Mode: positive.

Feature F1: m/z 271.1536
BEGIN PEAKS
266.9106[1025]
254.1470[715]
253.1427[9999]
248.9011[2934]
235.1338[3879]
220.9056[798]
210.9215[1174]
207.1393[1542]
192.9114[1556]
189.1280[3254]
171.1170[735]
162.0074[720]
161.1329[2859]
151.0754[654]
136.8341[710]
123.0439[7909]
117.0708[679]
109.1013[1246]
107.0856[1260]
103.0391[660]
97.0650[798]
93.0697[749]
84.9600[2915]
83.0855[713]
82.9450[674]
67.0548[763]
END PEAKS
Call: C14H23O5+; most likely C14H22O5 as [M+H]+. No structure assigned. RT 172 s.
Peak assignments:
- 67.0548 C5H7+
- 83.0855 C6H11+
- 93.0697 C7H9+
- 97.0650 C6H9O+
- 103.0391 C4H7O3+
- 107.0856 C8H11+
- 109.1013 C8H13+
- 117.0708 C9H9+
- 123.0439 C7H7O2+
- 151.0754 C9H11O2+
- 161.1329 C12H17+
- 171.1170 C13H15+
- 189.1280 C13H17O+
- 235.1338 C14H19O3+
- 253.1427 C14H21O4+

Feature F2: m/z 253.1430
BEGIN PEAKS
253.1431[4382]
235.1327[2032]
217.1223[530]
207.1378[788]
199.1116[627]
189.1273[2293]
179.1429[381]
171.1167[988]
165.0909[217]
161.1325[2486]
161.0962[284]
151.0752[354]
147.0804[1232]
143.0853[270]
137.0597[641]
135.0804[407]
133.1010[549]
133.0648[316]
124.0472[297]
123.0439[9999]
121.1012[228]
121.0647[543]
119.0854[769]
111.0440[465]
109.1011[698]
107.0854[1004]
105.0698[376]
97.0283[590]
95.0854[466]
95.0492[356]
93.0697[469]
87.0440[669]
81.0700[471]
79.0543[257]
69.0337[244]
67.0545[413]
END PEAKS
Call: Ion formula C14H21O4+; adduct and structure open. Possibly an in-source product of F1. RT 170 s.
Peak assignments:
- 67.0545 C5H7+
- 81.0700 C6H9+
- 87.0440 C4H7O2+
- 93.0697 C7H9+
- 95.0854 C7H11+
- 97.0283 C5H5O2+
- 107.0854 C8H11+
- 109.1011 C8H13+
- 111.0440 C6H7O2+
- 119.0854 C9H11+
- 121.0647 C8H9O+
- 123.0439 C7H7O2+
- 133.1010 C10H13+
- 135.0804 C9H11O+
- 137.0597 C8H9O2+
- 147.0804 C10H11O+
- 161.1325 C12H17+
- 171.1167 C13H15+
- 189.1273 C13H17O+
- 199.1116 C14H15O+
- 207.1378 C13H19O2+
- 217.1223 C14H17O2+
- 235.1327 C14H19O3+
- 253.1431 C14H21O4+ (precursor)

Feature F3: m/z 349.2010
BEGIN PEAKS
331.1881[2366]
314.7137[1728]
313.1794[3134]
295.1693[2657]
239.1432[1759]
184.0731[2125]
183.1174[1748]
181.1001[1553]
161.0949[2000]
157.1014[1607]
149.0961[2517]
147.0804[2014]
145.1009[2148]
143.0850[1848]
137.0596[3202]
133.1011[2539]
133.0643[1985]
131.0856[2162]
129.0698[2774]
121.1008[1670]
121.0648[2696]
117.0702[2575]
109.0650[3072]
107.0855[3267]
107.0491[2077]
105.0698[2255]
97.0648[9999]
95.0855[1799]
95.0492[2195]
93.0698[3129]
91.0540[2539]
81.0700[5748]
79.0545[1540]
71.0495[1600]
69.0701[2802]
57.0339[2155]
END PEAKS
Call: C20H29O5+; most likely C20H28O5 as [M+H]+. No structure assigned. RT 154 s.
Peak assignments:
- 57.0339 C3H5O+
- 69.0701 C5H9+
- 71.0495 C4H7O+
- 79.0545 C6H7+
- 81.0700 C6H9+
- 91.0540 C7H7+
- 93.0698 C7H9+
- 95.0492 C6H7O+
- 95.0855 C7H11+
- 97.0648 C6H9O+
- 105.0698 C8H9+
- 107.0491 C7H7O+
- 107.0855 C8H11+
- 109.0650 C7H9O+
- 117.0702 C9H9+
- 121.0648 C8H9O+
- 121.1008 C9H13+
- 129.0698 C10H9+
- 131.0856 C10H11+
- 133.0643 C9H9O+
- 133.1011 C10H13+
- 137.0596 C8H9O2+
- 143.0850 C11H11+
- 145.1009 C11H13+
- 147.0804 C10H11O+
- 149.0961 C10H13O+
- 157.1014 C12H13+
- 183.1174 C14H15+
- 184.0731 C9H12O4+•
- 239.1432 C17H19O+
- 295.1693 C20H23O2+
- 313.1794 C20H25O3+

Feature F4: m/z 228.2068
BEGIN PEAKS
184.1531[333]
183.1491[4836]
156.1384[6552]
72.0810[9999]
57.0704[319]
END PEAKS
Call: Ion formula C12H26N3O+; adduct and structure open. RT 151 s.
Peak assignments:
- 72.0810 C4H10N+
- 156.1384 C9H18NO+
- 183.1491 C10H19N2O+

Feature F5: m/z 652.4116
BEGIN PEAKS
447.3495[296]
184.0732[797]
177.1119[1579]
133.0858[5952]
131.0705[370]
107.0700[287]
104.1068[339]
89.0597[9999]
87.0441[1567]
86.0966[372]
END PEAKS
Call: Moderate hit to HO-PEG14-OH, OCCOCCOCCOCCOCCOCCOCCOCCOCCOCCOCCOCCOCCOCCO; C28H58O15 as [M+NH4]+. The formula is firmer than the structure. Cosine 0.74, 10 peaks. RT 132 s.
Peak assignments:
- 87.0441 C4H7O2+
- 89.0597 C4H9O2+
- 131.0705 C6H11O3+
- 133.0858 C6H13O3+
- 177.1119 C8H17O4+

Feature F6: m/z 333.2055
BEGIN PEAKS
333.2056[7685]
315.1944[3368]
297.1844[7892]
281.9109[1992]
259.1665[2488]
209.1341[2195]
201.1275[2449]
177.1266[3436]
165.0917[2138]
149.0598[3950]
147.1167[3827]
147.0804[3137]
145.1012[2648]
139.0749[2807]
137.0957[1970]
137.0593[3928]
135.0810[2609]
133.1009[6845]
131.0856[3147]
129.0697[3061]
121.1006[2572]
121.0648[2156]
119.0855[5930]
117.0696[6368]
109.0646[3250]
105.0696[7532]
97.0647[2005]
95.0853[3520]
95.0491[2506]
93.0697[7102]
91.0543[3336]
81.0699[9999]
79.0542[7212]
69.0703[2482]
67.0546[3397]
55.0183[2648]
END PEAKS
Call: Ion formula C20H29O4+; adduct and structure open. RT 160 s.
Peak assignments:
- 55.0183 C3H3O+
- 67.0546 C5H7+
- 69.0703 C5H9+
- 79.0542 C6H7+
- 81.0699 C6H9+
- 91.0543 C7H7+
- 93.0697 C7H9+
- 95.0491 C6H7O+
- 95.0853 C7H11+
- 97.0647 C6H9O+
- 105.0696 C8H9+
- 109.0646 C7H9O+
- 117.0696 C9H9+
- 119.0855 C9H11+
- 121.0648 C8H9O+
- 121.1006 C9H13+
- 129.0697 C10H9+
- 131.0856 C10H11+
- 133.1009 C10H13+
- 135.0810 C9H11O+
- 137.0593 C8H9O2+
- 137.0957 C9H13O+
- 139.0749 C8H11O2+
- 145.1012 C11H13+
- 147.0804 C10H11O+
- 147.1167 C11H15+
- 149.0598 C9H9O2+
- 165.0917 C10H13O2+
- 177.1266 C12H17O+
- 201.1275 C14H17O+
- 297.1844 C20H25O2+
- 315.1944 C20H27O3+
- 333.2056 C20H29O4+ (precursor)

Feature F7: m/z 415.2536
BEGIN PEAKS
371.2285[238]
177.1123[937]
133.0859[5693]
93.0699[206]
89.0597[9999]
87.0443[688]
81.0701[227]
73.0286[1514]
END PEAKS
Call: Formula C18H38O10, ion [M+H]+. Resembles Nonaethylene glycol (OCCOCCOCCOCCOCCOCCOCCOCCOCCO) but not peak for peak; possibly an isomer. Belongs to Organooxygen compounds. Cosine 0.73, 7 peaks. RT 158 s.
Peak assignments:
- 87.0443 C4H7O2+
- 89.0597 C4H9O2+
- 133.0859 C6H13O3+
- 177.1123 C8H17O4+
- 371.2285 C16H35O9+

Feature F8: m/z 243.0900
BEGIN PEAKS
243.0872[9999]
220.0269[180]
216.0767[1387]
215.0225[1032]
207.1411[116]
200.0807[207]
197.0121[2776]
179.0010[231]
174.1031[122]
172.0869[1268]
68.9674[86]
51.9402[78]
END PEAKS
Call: No confident match or formula. RT 139 s.

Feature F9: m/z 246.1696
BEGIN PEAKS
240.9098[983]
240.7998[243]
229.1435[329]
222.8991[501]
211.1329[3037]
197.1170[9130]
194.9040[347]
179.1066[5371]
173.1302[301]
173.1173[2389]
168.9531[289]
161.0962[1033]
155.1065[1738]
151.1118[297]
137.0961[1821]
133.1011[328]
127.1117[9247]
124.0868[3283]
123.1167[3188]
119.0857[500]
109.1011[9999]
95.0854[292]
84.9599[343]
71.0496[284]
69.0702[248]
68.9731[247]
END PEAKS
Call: C12H24NO4+; most likely C12H20O4 as [M+NH4]+. No structure assigned. Class: Keto acids and derivatives. RT 168 s.
Peak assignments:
- 109.1011 C8H13+
- 119.0857 C9H11+
- 123.1167 C9H15+
- 127.1117 C8H15O+
- 137.0961 C9H13O+
- 155.1065 C9H15O2+
- 161.0962 C11H13O+
- 173.1173 C9H17O3+
- 179.1066 C11H15O2+
- 197.1170 C11H17O3+
- 211.1329 C12H19O3+

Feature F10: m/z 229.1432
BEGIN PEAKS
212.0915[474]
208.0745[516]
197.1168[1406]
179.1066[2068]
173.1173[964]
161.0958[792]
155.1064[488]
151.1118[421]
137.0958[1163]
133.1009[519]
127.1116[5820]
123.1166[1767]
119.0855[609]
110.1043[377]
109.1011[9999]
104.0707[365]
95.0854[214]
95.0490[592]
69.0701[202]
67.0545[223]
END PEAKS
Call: C12H21O4+; most likely C12H20O4 as [M+H]+. No structure assigned. RT 167 s.
Peak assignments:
- 95.0490 C6H7O+
- 109.1011 C8H13+
- 119.0855 C9H11+
- 123.1166 C9H15+
- 127.1116 C8H15O+
- 133.1009 C10H13+
- 137.0958 C9H13O+
- 151.1118 C10H15O+
- 155.1064 C9H15O2+
- 161.0958 C11H13O+
- 173.1173 C9H17O3+
- 179.1066 C11H15O2+
- 197.1168 C11H17O3+

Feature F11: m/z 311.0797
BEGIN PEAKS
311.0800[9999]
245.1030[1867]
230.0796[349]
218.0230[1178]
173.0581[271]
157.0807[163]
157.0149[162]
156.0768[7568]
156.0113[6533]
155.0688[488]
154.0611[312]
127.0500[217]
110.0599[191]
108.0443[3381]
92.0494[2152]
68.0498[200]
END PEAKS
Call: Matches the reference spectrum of Sulfadimethoxine. Formula C12H14N4O4S, ion [M+H]+, structure COc1cc(NS(=O)(=O)c2ccc(N)cc2)nc(OC)n1. Ambiguous: Sulfadoxine (COc1ncnc(NS(=O)(=O)c2ccc(N)cc2)c1OC) fits too. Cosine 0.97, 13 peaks. RT 156 s.
Peak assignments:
- 92.0494 C6H6N+
- 108.0443 C6H6NO+
- 110.0599 C6H8NO+
- 127.0500 C5H7N2O2+
- 154.0611 C6H8N3O2+
- 156.0113 C6H6NO2S+
- 156.0768 C6H10N3O2+
- 218.0230 C6H8N3O4S+
- 245.1030 C12H13N4O2+
- 311.0800 C12H15N4O4S+ (precursor)

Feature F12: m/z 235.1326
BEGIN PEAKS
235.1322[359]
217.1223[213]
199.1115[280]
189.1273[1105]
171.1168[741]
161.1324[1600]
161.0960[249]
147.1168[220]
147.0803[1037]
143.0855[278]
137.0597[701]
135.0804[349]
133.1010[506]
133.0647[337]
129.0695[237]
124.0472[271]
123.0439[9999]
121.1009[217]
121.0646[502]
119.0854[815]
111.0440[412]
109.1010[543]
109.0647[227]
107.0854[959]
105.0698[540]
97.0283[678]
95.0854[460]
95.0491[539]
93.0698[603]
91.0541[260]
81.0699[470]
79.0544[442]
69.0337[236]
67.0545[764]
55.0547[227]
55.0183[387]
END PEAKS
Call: Ion formula C14H19O3+; adduct and structure open. RT 170 s.
Peak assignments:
- 67.0545 C5H7+
- 79.0544 C6H7+
- 81.0699 C6H9+
- 93.0698 C7H9+
- 95.0491 C6H7O+
- 95.0854 C7H11+
- 97.0283 C5H5O2+
- 105.0698 C8H9+
- 107.0854 C8H11+
- 109.1010 C8H13+
- 111.0440 C6H7O2+
- 119.0854 C9H11+
- 121.0646 C8H9O+
- 123.0439 C7H7O2+
- 133.1010 C10H13+
- 137.0597 C8H9O2+
- 147.0803 C10H11O+
- 161.1324 C12H17+
- 171.1168 C13H15+
- 189.1273 C13H17O+
- 235.1322 C14H19O3+ (precursor)

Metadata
Source given for the study: environmental samples
Acquired on: Q Exactive
Preparation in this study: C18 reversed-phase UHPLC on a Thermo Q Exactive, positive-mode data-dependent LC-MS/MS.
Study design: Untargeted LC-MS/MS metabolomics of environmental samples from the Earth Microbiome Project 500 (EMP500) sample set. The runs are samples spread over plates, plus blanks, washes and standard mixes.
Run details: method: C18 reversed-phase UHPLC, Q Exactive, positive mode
Title: EMP 500 Metabolomics
Keywords: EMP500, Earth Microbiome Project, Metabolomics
